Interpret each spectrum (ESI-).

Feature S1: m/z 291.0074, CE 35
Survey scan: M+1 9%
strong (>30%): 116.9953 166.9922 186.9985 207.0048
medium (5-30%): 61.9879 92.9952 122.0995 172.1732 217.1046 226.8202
Unassigned. Elutes at 471 s.

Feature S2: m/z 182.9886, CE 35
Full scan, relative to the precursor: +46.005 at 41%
strong (>30%): 68.9955 [CF3-] 112.9851 [C2F3O2- (loss of CHF3)]
medium (5-30%): 55.9591 94.9165 114.9691
Ion formula C3HF6O2-; adduct and structure open. Confidence 0.92. Elutes at 472 s.

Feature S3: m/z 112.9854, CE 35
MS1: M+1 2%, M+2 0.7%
strong (>30%): 68.9955 [CF3- (loss of CO2)]
Ion formula C2F3O2-; adduct and structure open. Likely class: Carboxylic acids and derivatives. May be an in-source fragment. Confidence 0.97. Elutes at 473 s.

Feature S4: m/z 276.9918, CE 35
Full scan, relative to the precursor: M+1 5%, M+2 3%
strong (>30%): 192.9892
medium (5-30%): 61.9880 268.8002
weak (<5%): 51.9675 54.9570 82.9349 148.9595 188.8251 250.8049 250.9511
No confident match or formula. Elutes at 475 s.

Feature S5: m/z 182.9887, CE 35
strong (>30%): 68.9953 [CF3-] 112.9849 [C2F3O2- (loss of CHF3)] 149.9991
medium (5-30%): 139.0765
Ion formula C3HF6O2-; adduct and structure open. Confidence 0.92. Elutes at 479 s.

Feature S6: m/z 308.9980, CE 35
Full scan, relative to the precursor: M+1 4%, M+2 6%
strong (>30%): 204.9892
medium (5-30%): 61.9880 104.9535 116.9952 121.0097 154.9923 224.9950 [C6H3F5NaO2- (loss of CH2F2O2)]
weak (<5%): 85.9855 206.9334
Likely formula C6H5F7O2 ([M-H+HCOONa]-, ion C7H5F7NaO4-). Another ion of the same compound would help confirm this. Confidence 0.91. Elutes at 481 s.

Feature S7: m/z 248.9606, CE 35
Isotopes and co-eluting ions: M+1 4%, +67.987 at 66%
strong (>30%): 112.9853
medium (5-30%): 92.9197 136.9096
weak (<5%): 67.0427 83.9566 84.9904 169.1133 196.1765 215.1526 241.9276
No annotation. Elutes at 492 s.

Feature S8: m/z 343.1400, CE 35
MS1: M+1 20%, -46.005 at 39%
strong (>30%): 59.0135 [C2H3O2-] 61.9879 101.0240 [C4H5O3-] 163.0612 [C6H11O5-] 297.1344 [C15H21O6- (loss of CH2O2)]
medium (5-30%): 66.0780 71.0133 [C3H3O2-] 85.0289 [C4H5O2-] 163.0683 245.7282
Ion formula C16H23O8-; adduct and structure open. Confidence 0.98. Elutes at 494 s.

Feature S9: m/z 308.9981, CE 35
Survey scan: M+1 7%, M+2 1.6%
strong (>30%): 204.9892 224.9954 [C6H3F5NaO2- (loss of CH2F2O2)]
medium (5-30%): 61.9879 104.9534 154.9920 245.0017 [C6H4F6NaO2- (loss of CHFO2)]
weak (<5%): 231.9964
Likely formula C6H5F7O2 ([M-H+HCOONa]-, ion C7H5F7NaO4-). Another ion of the same compound would help confirm this. Confidence 0.91. Elutes at 496 s.

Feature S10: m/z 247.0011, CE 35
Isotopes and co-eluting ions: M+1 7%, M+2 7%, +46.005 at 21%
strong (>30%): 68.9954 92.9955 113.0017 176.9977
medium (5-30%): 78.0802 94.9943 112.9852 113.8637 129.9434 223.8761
No confident match or formula. Elutes at 500 s.

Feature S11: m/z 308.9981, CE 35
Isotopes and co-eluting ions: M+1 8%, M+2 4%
strong (>30%): 204.9891 224.9953 [C6H3F5NaO2- (loss of CH2F2O2)]
medium (5-30%): 61.9880 104.9534 154.9919
weak (<5%): 245.0021 [C6H4F6NaO2- (loss of CHFO2)]
Ion formula C7H5F7NaO4-; adduct and structure open. Another ion of the same compound would help confirm this. Confidence 0.98. Elutes at 501 s.

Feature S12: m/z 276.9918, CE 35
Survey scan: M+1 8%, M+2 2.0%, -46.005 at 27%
strong (>30%): 192.9892 [C5H2F4NaO2- (loss of CH2F2O2)]
medium (5-30%): 61.9880 209.0793 212.9953 [C5H3F5NaO2- (loss of CHFO2)]
weak (<5%): 168.9889 [C3H2F4NaO2-] 197.1043 208.9363
Ion formula C6H4F6NaO4-; adduct and structure open. Another ion of the same compound would help confirm this. Confidence 0.96. Elutes at 506 s.

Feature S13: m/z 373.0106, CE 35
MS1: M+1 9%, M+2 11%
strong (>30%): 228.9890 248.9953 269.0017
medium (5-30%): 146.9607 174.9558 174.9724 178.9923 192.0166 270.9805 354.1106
No annotation. Elutes at 508 s.

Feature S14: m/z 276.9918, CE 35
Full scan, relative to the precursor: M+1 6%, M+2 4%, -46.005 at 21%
strong (>30%): 192.9890 [C5H2F4NaO2- (loss of CH2F2O2)]
medium (5-30%): 212.9949 [C5H3F5NaO2- (loss of CHFO2)]
weak (<5%): 104.0293 216.9900 257.9120
Ion formula C6H4F6NaO4-; adduct and structure open. Another ion of the same compound would help confirm this. Confidence 0.93. Elutes at 512 s.

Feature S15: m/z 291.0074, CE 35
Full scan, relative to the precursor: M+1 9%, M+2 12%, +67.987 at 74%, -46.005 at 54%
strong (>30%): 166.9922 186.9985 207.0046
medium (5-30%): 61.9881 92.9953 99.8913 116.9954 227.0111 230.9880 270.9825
Not annotated. Elutes at 514 s.

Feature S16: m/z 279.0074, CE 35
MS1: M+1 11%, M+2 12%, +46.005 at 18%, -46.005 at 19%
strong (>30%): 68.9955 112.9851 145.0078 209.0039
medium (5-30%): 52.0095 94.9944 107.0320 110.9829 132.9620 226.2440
Unassigned. Elutes at 514 s.

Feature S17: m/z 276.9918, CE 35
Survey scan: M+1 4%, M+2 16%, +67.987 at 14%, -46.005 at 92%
strong (>30%): 192.9892 [C5H2F4NaO2- (loss of CH2F2O2)]
medium (5-30%): 61.9880 170.9876 212.9956 [C5H3F5NaO2- (loss of CHFO2)]
weak (<5%): 64.9935 203.0327 223.2854 259.1410
Ion formula C6H4F6NaO4-; adduct and structure open. Another ion of the same compound would help confirm this. Confidence 0.93. Elutes at 519 s.

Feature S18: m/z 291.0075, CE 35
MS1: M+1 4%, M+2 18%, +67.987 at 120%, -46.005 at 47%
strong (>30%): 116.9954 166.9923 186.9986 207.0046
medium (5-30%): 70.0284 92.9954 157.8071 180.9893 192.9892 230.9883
Not annotated. Elutes at 519 s.

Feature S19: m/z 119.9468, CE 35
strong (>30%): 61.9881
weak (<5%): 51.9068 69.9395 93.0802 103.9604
Not annotated. Elutes at 523 s.

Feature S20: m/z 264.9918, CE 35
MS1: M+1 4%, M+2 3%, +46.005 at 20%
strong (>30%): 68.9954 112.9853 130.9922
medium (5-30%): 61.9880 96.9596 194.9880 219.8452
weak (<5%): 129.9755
Unknown. Elutes at 528 s.

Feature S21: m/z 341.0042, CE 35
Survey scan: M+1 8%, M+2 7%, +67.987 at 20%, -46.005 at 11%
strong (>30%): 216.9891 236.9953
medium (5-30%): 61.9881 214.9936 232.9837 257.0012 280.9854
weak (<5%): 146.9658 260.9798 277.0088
No confident match or formula. Elutes at 528 s.

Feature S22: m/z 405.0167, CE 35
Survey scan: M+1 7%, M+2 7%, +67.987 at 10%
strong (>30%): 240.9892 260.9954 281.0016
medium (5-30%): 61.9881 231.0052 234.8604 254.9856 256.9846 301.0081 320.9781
No annotation. Elutes at 530 s.

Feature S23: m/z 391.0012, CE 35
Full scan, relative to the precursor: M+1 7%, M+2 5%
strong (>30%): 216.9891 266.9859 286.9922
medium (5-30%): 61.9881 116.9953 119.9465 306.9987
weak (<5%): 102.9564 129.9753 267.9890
No confident match or formula. Elutes at 531 s.

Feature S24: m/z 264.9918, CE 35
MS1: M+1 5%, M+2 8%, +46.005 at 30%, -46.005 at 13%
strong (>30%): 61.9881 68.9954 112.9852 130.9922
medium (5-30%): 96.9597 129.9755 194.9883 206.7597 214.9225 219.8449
Not annotated. Elutes at 533 s.

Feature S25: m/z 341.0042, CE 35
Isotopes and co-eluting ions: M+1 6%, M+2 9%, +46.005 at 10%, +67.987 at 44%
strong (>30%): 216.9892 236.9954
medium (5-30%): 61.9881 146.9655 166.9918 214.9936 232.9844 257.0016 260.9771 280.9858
[M-H]- of C8H5F11O2. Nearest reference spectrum 2H,2H,3H,3H-Perfluorooctanoic acid, FC(F)(C(F)(F)F)C(F)(F)C(F)(F)C(F)(F)CCC(=O)O; the fit is partial, so an isomer is as likely. Elutes at 533 s.

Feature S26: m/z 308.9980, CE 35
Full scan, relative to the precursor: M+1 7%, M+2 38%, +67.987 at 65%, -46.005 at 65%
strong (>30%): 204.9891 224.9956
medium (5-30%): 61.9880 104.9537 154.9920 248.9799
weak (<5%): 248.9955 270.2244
No confident match or formula. Elutes at 534 s.

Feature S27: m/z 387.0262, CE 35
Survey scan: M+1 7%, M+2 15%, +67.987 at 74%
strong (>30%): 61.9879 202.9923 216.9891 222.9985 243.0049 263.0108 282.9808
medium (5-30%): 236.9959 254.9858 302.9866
No confident match or formula. Elutes at 536 s.

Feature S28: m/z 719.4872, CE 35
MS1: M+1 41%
strong (>30%): 253.2171 [C16H29O2-] 255.2329 [C16H31O2-] 719.4861 [C38H72O10P- (precursor)]
medium (5-30%): 152.9955 [C3H6O5P-]
weak (<5%): 61.9880 174.9558
[M-H]- of PG 16:0_16:1, C38H73O10P (rule-based lipid annotation). Elutes at 536 s.

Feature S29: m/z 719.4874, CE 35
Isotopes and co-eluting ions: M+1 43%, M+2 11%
strong (>30%): 253.2171 [C16H29O2-] 255.2327 [C16H31O2-] 719.4866 [C38H72O10P- (precursor)]
medium (5-30%): 152.9953 [C3H6O5P-]
weak (<5%): 78.9586
PG 16:0_16:1, C38H73O10P, [M-H]-; phosphatidylglycerol (or its isomer BMP) by its class-specific fragments. Elutes at 541 s.

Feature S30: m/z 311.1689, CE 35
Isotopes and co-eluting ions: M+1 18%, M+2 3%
strong (>30%): 183.0119 [C8H7O3S-] 311.1684 [C17H27O3S- (precursor)]
medium (5-30%): 146.9609 174.9558 184.0197 [C8H8O3S-•]
weak (<5%): 61.9880 68.9953 112.9853 118.9660 175.9684
Likely formula C17H28O3S ([M-H]-, ion C17H27O3S-). Likely class: Benzene and substituted derivatives. Confidence 0.97. Elutes at 544 s.
Possible structures for C17H28O3S [M-H]- (probability): 4-undecan-3-ylbenzenesulfonic acid, CCCCCCCCC(CC)c1ccc(S(=O)(=O)O)cc1, p=12% | 4-undecan-6-ylbenzenesulfonic acid, CCCCCC(CCCCC)c1ccc(S(=O)(=O)O)cc1, p=11% | 4-undecan-2-ylbenzenesulfonic acid, CCCCCCCCCC(C)c1ccc(S(=O)(=O)O)cc1, p=6% | C11-LAS, CCCCCCC(CCCC)c1ccc(S(=O)(=O)O)cc1, p=5% | other, p=66%

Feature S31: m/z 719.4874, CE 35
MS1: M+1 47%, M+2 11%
strong (>30%): 253.2172 [C16H29O2-] 255.2328 [C16H31O2-] 719.4866 [C38H72O10P- (precursor)]
medium (5-30%): 152.9955 [C3H6O5P-]
weak (<5%): 78.9587 [O3P-]
PG 16:0_16:1, C38H73O10P, [M-H]-; phosphatidylglycerol (or its isomer BMP) by its class-specific fragments. Chain lengths come from the fragments; sn-positions and double-bond positions are open. Elutes at 546 s.

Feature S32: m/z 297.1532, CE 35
strong (>30%): 183.0119 [C8H7O3S-] 297.1527 [C16H25O3S- (precursor)]
medium (5-30%): 68.9955 92.9274 112.9852 162.9984 184.0198 [C8H8O3S-•]
weak (<5%): 92.9954 160.9756 226.9948
Likely formula C16H26O3S ([M-H]-, ion C16H25O3S-). Likely class: Benzene and substituted derivatives. Confidence 0.93. Elutes at 546 s.
Possible structures for C16H26O3S [M-H]- (probability): 4-decan-2-ylbenzenesulfonic acid, CCCCCCCCC(C)c1ccc(S(=O)(=O)O)cc1, p=6% | 4-decan-3-ylbenzenesulfonic acid, CCCCCCCC(CC)c1ccc(S(=O)(=O)O)cc1, p=4% | other, p=90%

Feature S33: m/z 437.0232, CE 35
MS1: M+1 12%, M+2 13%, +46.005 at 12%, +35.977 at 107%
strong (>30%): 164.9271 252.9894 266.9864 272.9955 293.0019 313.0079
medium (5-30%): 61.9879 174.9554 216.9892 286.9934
Unknown. Elutes at 547 s.

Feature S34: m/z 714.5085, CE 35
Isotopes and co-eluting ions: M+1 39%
strong (>30%): 253.2171 [C16H29O2-] 281.2484 [C18H33O2-]
medium (5-30%): 714.5079 [C39H73NO8P- (precursor)]
weak (<5%): 78.9586 140.0115 [C2H7NO4P-] 478.2936
[M-H]- of PE 16:1_18:1, C39H74NO8P (rule-based lipid annotation). Elutes at 549 s.

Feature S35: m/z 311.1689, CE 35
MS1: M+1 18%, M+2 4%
strong (>30%): 183.0119 [C8H7O3S-] 311.1685 [C17H27O3S- (precursor)]
medium (5-30%): 146.9609 174.9558 184.0203 [C8H8O3S-•]
weak (<5%): 61.9880 68.9955 112.9853 118.9659 175.9681
Likely formula C17H28O3S ([M-H]-, ion C17H27O3S-). Likely class: Benzene and substituted derivatives. Confidence 0.99. Elutes at 549 s.
Possible structures for C17H28O3S [M-H]- (probability): 4-undecan-3-ylbenzenesulfonic acid, CCCCCCCCC(CC)c1ccc(S(=O)(=O)O)cc1, p=12% | 4-undecan-6-ylbenzenesulfonic acid, CCCCCC(CCCCC)c1ccc(S(=O)(=O)O)cc1, p=11% | 4-undecan-2-ylbenzenesulfonic acid, CCCCCCCCCC(C)c1ccc(S(=O)(=O)O)cc1, p=6% | C11-LAS, CCCCCCC(CCCC)c1ccc(S(=O)(=O)O)cc1, p=5% | other, p=66%

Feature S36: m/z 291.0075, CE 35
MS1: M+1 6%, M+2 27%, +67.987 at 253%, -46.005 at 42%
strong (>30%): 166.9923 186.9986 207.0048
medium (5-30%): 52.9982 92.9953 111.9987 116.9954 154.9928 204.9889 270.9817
No annotation. Elutes at 550 s.

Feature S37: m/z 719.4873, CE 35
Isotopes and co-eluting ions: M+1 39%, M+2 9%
strong (>30%): 253.2171 [C16H29O2-] 255.2328 [C16H31O2-] 719.4866 [C38H72O10P- (precursor)]
medium (5-30%): 152.9955 [C3H6O5P-]
weak (<5%): 78.9587
Fragments are those of a phosphatidylglycerol (or its isomer BMP). Mass fits PG 16:0_16:1, C38H73O10P, as [M-H]-. Elutes at 551 s.

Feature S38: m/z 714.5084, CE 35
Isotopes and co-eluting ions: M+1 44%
strong (>30%): 253.2171 [C16H29O2-] 281.2485 [C18H33O2-]
medium (5-30%): 714.5081 [C39H73NO8P- (precursor)]
[M-H]- of PE 16:1_18:1, C39H74NO8P (rule-based lipid annotation). Elutes at 553 s.

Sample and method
Organism or sample type: Vibrio cholerae
Instrument: Thermo Fusion Orbitrap
Study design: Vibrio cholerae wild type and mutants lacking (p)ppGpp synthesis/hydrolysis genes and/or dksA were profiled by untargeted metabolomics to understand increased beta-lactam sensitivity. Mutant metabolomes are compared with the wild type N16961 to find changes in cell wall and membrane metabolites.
Method: rp neg
Strain: N16961 background
Material: bacterial cells
This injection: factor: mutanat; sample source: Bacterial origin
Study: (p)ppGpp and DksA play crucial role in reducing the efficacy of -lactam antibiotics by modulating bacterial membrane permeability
